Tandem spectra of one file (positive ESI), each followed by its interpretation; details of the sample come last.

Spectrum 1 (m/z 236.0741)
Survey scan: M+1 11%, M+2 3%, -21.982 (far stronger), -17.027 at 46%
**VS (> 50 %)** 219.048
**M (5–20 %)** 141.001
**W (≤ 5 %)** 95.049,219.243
Best structure, with high confidence: Diphenylsulfone, O=S(=O)(c1ccccc1)c1ccccc1 (C12H10O2S, [M+NH4]+). Likely class: Benzene and substituted derivatives. Retention 12.1 min. CE 30.
Possible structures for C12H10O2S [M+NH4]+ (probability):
- Diphenylsulfone, O=S(=O)(c1ccccc1)c1ccccc1 0.95
- none of these 0.05
Annotated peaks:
- 95.049 C6H7O+ (loss of C6H7NOS)
- 141.001 C6H5O2S+ (*S(=O)(=O)c1ccccc1)
- 219.048 C12H11O2S+ (loss of NH3)

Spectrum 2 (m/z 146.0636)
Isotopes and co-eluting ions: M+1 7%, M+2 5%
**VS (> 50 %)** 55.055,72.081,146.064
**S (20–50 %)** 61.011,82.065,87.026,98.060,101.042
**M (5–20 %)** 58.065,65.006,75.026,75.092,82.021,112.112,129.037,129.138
Composition C6H12NOS+; not identified further. Likely class: Sulfoxides. Retention 12.1 min. CE 30.
Annotated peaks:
- 55.055 C4H7+ (loss of C2H5NOS)
- 58.065 C3H8N+ (loss of C3H4OS)
- 61.011 C2H5S+ (loss of C4H7NO)
- 65.006 CH5OS+ (loss of C5H7N)
- 72.081 C4H10N+ (loss of C2H2OS)
- 75.026 C3H7S+ (loss of C3H5NO)
- 82.065 C5H8N+ (loss of CH4OS)
- 87.026 C4H7S+ (loss of C2H5NO)
- 98.060 C5H8NO+ (loss of CH4S)
- 101.042 C5H9S+ (loss of CH3NO)
- 129.037 C6H9OS+ (loss of NH3)
- 146.064 C6H12NOS+ precursor

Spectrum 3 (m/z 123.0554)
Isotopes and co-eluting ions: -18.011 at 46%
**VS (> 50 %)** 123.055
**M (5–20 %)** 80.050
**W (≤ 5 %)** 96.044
Best structure, with high confidence: Nicotinamide, NC(=O)c1cccnc1 (C6H6N2O, [M+H]+). Likely class: Pyridines and derivatives. Retention 12.1 min. CE 30.
Possible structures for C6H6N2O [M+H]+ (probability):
- Nicotinamide, NC(=O)c1cccnc1 0.91
- none of these 0.09
Annotated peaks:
- 80.050 C5H6N+ (loss of HNCO)
- 96.044 C5H6NO+ (loss of HCN)
- 123.055 C6H7N2O+ precursor

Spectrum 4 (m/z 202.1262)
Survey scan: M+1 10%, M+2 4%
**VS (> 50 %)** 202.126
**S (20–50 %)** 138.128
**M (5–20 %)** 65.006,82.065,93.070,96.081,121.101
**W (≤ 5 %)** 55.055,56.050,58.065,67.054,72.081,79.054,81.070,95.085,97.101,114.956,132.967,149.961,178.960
Tentative: 9-methanesulfinylnonanenitrile (C10H19NOS, [M+H]+), CS(=O)CCCCCCCCC#N, or a close isomer. Retention 12.1 min. CE 30.
Annotated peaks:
- 79.054 C6H7+ (loss of C4H13NOS)
- 81.070 C6H9+ (loss of C4H11NOS)
- 82.065 C5H8N+ (loss of C5H12OS)
- 93.070 C7H9+ (loss of C3H11NOS)
- 95.085 C7H11+ (loss of C3H9NOS)
- 96.081 C6H10N+ (loss of C4H10OS)
- 121.101 C9H13+ (loss of CH7NOS)
- 138.128 C9H16N+ (loss of CH4OS)
- 202.126 C10H20NOS+ precursor

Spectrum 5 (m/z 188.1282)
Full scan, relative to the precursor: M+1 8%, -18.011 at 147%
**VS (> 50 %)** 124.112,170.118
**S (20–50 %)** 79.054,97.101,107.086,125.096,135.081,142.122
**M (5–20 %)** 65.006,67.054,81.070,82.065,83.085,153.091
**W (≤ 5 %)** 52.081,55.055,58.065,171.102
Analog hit: Azelaic acid | O=C(O)CCCCCCCC(=O)O | [M+H]+ | delta -0.9840 | +HN -O. 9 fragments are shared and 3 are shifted. So [M+H]+ of C9H17NO3. Treat the relationship as a lead only. Retention 12.1 min. CE 30.
Annotated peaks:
- 55.055 C4H7+ (loss of C5H11NO3)
- 67.054 C5H7+ (loss of C4H11NO3)
- 79.054 C6H7+ (loss of C3H11NO3)
- 81.070 C6H9+ (loss of C3H9NO3)
- 82.065 C5H8N+ (loss of C4H10O3)
- 83.085 C6H11+ (loss of C3H7NO3)
- 97.101 C7H13+ (loss of C2H5NO3)
- 107.086 C8H11+ (loss of CH7NO3)
- 124.112 C8H14N+ (loss of CH2O2 + H2O)
- 125.096 C8H13O+ (loss of CH5NO2)
- 135.081 C9H11O+ (loss of 2 H2O + NH3)
- 142.122 C8H16NO+ (loss of CH2O2)
- 153.091 C9H13O2+ (loss of H2O + NH3)
- 170.118 C9H16NO2+ (loss of H2O)
- 171.102 C9H15O3+ (loss of NH3)

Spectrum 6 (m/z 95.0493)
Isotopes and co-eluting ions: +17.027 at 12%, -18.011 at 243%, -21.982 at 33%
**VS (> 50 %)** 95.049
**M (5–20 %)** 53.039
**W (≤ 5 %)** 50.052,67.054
Composition C6H7O+; not identified further. Possibly formed in the source. Retention 12.1 min. CE 30.
Annotated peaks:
- 53.039 C4H5+ (loss of C2H2O)
- 67.054 C5H7+ (loss of CO)
- 95.049 C6H7O+ precursor

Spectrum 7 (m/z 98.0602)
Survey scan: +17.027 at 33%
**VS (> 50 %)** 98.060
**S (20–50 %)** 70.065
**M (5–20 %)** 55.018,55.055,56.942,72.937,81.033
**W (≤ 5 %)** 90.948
Composition C5H8NO+; not identified further. Retention 12.1 min. CE 30.
Annotated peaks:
- 55.018 C3H3O+ (loss of C2H5N)
- 55.055 C4H7+ (loss of HNCO)
- 70.065 C4H8N+ (loss of CO)
- 81.033 C5H5O+ (loss of NH3)
- 98.060 C5H8NO+ precursor

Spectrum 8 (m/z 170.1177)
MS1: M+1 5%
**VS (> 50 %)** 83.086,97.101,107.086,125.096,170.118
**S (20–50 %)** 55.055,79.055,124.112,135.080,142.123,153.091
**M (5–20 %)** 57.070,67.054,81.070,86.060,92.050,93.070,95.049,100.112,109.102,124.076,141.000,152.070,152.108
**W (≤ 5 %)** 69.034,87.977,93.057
Composition C9H16NO2+; not identified further. Retention 12.1 min. CE 30.
Annotated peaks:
- 55.055 C4H7+ (loss of C5H9NO2)
- 57.070 C4H9+ (loss of C5H7NO2)
- 67.054 C5H7+ (loss of C4H9NO2)
- 69.034 C4H5O+ (loss of C5H11NO)
- 79.055 C6H7+ (loss of C3H9NO2)
- 81.070 C6H9+ (loss of C3H7NO2)
- 83.086 C6H11+ (loss of C3H5NO2)
- 86.060 C4H8NO+ (loss of C5H8O)
- 92.050 C6H6N+ (loss of C3H10O2)
- 93.070 C7H9+ (loss of C2H7NO2)
- 95.049 C6H7O+ (loss of C3H9NO)
- 97.101 C7H13+ (loss of C2H3NO2)
- 100.112 C6H14N+ (loss of C3H2O2)
- 107.086 C8H11+ (loss of CH5NO2)
- 109.102 C8H13+ (loss of CH3NO2)
- 124.076 C7H10NO+ (loss of C2H6O)
- 124.112 C8H14N+ (loss of CH2O2)
- 125.096 C8H13O+ (loss of CH3NO)
- 135.080 C9H11O+ (loss of H2O + NH3)
- 142.123 C8H16NO+ (loss of CO)
- 152.108 C9H14NO+ (loss of H2O)
- 153.091 C9H13O2+ (loss of NH3)
- 170.118 C9H16NO2+ precursor

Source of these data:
Species: Arabidopsis thaliana
Acquired on: Thermo Q Exactive HF hybrid Orbitrap
Material: plant tissue
Method: HILIC amide, positive mode
Project: Arabidopsis Nit1 knockout metabolomics
